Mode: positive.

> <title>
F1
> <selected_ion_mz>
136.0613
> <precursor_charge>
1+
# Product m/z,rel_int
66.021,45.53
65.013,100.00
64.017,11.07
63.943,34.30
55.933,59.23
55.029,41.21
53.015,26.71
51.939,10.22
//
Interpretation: Ion formula C5H6N5+; adduct and structure open. Elutes at 0.5 min.
Annotated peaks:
  53.015: C2HN2+
  55.029: C2H3N2+
  65.013: C3HN2+

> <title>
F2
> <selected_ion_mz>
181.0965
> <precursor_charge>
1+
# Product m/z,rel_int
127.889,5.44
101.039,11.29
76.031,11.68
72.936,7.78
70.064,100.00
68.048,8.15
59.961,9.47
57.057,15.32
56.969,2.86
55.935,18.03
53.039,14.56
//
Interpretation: Ion formula C9H13N2O2+; adduct and structure open. Elutes at 0.5 min.
Annotated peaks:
  53.039: C4H5+
  68.048: C4H6N+
  70.064: C4H8N+
  101.039: C8H5+

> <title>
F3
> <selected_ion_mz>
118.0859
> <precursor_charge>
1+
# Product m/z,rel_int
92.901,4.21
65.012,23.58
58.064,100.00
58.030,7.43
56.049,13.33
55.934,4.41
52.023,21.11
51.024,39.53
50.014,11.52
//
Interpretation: Ion formula C5H12NO2+; adduct and structure open. Elutes at 0.5 min.
Annotated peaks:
  51.024: C4H3+
  56.049: C3H6N+
  58.030: C2H4NO+
  58.064: C3H8N+

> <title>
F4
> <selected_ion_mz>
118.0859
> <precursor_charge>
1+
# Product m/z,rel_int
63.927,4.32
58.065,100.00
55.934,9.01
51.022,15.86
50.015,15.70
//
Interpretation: Ion formula C5H12NO2+; adduct and structure open. Elutes at 0.5 min.
Annotated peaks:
  51.022: C4H3+
  58.065: C3H8N+

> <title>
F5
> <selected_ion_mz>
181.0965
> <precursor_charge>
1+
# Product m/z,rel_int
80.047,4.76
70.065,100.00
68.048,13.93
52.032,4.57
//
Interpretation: Ion formula C9H13N2O2+; adduct and structure open. Elutes at 0.6 min.
Annotated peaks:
  68.048: C4H6N+
  70.065: C4H8N+

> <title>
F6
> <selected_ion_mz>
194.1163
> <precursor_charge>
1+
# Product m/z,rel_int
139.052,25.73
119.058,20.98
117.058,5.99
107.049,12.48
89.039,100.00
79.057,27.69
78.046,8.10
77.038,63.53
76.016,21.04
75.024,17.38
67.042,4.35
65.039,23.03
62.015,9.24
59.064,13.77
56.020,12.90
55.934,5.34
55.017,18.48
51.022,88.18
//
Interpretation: Ion formula C11H16NO2+; adduct and structure open. Elutes at 0.7 min.
Annotated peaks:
  51.022: C4H3+
  55.017: C3H3O+
  65.039: C5H5+
  77.038: C6H5+
  89.039: C7H5+
  107.049: C7H7O+

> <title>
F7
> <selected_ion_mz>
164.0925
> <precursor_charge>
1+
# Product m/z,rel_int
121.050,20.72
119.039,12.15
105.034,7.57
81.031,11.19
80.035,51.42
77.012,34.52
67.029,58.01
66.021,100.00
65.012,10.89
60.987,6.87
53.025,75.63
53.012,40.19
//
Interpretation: Ion formula C7H10N5+; adduct and structure open. Elutes at 0.7 min.
Annotated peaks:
  53.012: C2HN2+
  65.012: C3HN2+
  67.029: C3H3N2+
  121.050: C5H5N4+

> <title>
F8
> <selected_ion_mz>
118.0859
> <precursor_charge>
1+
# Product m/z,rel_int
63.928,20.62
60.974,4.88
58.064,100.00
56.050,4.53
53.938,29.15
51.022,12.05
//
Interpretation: Ion formula C5H12NO2+; adduct and structure open. Elutes at 0.9 min.
Annotated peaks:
  51.022: C4H3+
  56.050: C3H6N+
  58.064: C3H8N+

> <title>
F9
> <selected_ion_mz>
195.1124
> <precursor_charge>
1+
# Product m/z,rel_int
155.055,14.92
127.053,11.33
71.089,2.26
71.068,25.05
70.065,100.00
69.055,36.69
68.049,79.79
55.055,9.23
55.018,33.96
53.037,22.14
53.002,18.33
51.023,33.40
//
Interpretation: Ion formula C10H15N2O2+; adduct and structure open. Elutes at 0.9 min.
Annotated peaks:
  51.023: C4H3+
  53.002: C3HO+
  53.037: C4H5+
  55.018: C3H3O+
  55.055: C4H7+
  68.049: C4H6N+
  70.065: C4H8N+
Structure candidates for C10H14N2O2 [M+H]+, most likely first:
  O=C1C2CCCN2C(=O)C2CCCN12: 0.48
  C=CCC1NC(=O)C2CCCN2C1=O: 0.04
  not listed: 0.48

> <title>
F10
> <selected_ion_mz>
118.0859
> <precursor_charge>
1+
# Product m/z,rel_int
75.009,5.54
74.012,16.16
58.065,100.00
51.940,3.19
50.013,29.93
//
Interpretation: Ion formula C5H12NO2+; adduct and structure open. Elutes at 1.0 min.
Annotated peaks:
  58.065: C3H8N+

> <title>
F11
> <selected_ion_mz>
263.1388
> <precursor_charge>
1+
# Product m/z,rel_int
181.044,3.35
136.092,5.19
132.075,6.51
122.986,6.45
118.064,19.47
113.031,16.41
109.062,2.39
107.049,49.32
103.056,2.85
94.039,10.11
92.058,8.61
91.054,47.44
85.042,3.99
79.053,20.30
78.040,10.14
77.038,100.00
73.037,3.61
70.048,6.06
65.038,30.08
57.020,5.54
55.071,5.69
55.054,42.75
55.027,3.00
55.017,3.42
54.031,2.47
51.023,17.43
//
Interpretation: C14H19N2O3+; most likely C14H18N2O3 as [M+H]+. No structure assigned. Elutes at 1.0 min.
Annotated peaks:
  51.023: C4H3+
  55.054: C4H7+
  65.038: C5H5+
  77.038: C6H5+
  79.053: C6H7+
  91.054: C7H7+
  107.049: C7H7O+
  118.064: C8H8N+

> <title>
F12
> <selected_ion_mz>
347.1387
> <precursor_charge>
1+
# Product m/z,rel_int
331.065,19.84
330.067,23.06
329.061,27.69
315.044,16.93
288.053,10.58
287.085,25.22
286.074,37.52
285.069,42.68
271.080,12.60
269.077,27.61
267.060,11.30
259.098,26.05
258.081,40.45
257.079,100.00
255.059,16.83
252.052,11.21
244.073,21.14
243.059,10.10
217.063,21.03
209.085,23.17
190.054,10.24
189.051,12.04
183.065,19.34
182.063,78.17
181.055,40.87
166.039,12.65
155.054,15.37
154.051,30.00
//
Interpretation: No annotation. Elutes at 1.3 min.

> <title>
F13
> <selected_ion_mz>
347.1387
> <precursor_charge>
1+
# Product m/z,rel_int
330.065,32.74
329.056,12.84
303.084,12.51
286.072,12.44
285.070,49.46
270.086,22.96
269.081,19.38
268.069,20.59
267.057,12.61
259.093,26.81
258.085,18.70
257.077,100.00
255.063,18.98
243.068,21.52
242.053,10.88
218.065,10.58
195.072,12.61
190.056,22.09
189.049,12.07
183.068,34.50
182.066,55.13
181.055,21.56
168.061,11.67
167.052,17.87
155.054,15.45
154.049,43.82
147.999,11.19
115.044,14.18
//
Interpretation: Not annotated. Elutes at 1.3 min.

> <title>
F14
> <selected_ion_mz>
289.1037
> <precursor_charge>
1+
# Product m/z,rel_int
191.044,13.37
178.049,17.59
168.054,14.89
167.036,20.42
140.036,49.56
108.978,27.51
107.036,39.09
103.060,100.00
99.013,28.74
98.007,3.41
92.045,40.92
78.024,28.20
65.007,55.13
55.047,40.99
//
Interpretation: No confident match or formula. Elutes at 1.4 min.

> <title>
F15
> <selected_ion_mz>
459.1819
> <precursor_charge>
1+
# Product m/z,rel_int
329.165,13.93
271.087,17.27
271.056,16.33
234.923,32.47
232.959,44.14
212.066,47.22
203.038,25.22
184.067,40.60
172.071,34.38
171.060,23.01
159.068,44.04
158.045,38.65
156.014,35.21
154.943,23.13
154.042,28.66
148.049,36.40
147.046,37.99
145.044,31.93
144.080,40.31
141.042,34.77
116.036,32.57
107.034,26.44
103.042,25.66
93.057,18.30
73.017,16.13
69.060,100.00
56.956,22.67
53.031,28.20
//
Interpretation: Unknown. Elutes at 1.4 min.

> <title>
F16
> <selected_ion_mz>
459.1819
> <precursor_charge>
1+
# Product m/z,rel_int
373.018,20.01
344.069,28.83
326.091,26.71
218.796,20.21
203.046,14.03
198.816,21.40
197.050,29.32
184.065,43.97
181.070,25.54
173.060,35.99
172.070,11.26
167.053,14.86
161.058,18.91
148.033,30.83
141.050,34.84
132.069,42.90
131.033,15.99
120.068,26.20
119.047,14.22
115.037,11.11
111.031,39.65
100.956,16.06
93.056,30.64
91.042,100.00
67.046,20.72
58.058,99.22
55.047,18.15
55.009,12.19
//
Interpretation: Not annotated. Elutes at 1.4 min.

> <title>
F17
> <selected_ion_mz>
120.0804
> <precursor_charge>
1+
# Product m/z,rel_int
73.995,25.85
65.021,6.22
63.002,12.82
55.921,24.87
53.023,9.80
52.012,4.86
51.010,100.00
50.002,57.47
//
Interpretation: Ion formula C8H10N+; adduct and structure open. Elutes at 1.5 min.
Annotated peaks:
  50.002: C3N+

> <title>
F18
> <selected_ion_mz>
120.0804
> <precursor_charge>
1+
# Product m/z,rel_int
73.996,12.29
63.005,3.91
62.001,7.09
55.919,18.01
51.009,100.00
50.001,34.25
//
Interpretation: Ion formula C8H10N+; adduct and structure open. Elutes at 1.5 min.
Annotated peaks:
  50.001: C3N+
  62.001: C4N+

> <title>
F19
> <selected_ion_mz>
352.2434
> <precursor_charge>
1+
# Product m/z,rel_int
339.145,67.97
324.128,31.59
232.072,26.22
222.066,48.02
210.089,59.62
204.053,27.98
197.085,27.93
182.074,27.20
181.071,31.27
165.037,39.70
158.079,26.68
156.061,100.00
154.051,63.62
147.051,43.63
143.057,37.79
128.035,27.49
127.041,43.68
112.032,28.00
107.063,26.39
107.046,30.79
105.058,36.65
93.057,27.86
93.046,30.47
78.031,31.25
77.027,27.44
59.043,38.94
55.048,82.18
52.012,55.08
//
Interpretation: No annotation. Elutes at 1.6 min.

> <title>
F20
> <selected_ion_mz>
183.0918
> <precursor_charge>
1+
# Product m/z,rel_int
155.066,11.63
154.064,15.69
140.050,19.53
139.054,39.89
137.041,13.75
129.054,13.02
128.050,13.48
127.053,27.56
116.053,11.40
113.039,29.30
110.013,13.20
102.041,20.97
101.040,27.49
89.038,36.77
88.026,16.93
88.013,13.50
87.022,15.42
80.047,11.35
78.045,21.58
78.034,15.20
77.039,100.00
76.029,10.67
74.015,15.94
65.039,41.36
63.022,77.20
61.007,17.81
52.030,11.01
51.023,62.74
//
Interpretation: C12H11N2+; most likely C12H10N2 as [M+H]+. No structure assigned. Elutes at 1.7 min.
Annotated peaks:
  51.023: C4H3+
  63.022: C5H3+
  65.039: C5H5+
  77.039: C6H5+
  78.034: C5H4N+
  89.038: C7H5+
  113.039: C9H5+
  127.053: C10H7+
  128.050: C9H6N+
  139.054: C11H7+
  140.050: C10H6N+
  154.064: C11H8N+
Structure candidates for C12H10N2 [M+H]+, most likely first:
  5,10-dihydrophenazine, c1ccc2c(c1)Nc1ccccc1N2: 0.07
  9H-carbazol-3-amine, Nc1ccc2[nH]c3ccccc3c2c1: 0.05
  not listed: 0.88

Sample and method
Species: Antarctic bacteria
Mass spectrometer: Agilent QTOF
Preparation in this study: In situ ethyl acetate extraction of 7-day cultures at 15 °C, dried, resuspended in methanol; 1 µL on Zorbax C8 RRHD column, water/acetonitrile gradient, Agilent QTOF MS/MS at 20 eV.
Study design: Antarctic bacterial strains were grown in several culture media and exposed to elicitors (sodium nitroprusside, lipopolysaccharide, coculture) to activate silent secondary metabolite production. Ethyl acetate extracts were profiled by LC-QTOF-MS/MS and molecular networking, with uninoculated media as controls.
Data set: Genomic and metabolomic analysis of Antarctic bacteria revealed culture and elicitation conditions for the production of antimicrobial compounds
Keywords: Metabolome, Antarctic, Bacteria
Accession: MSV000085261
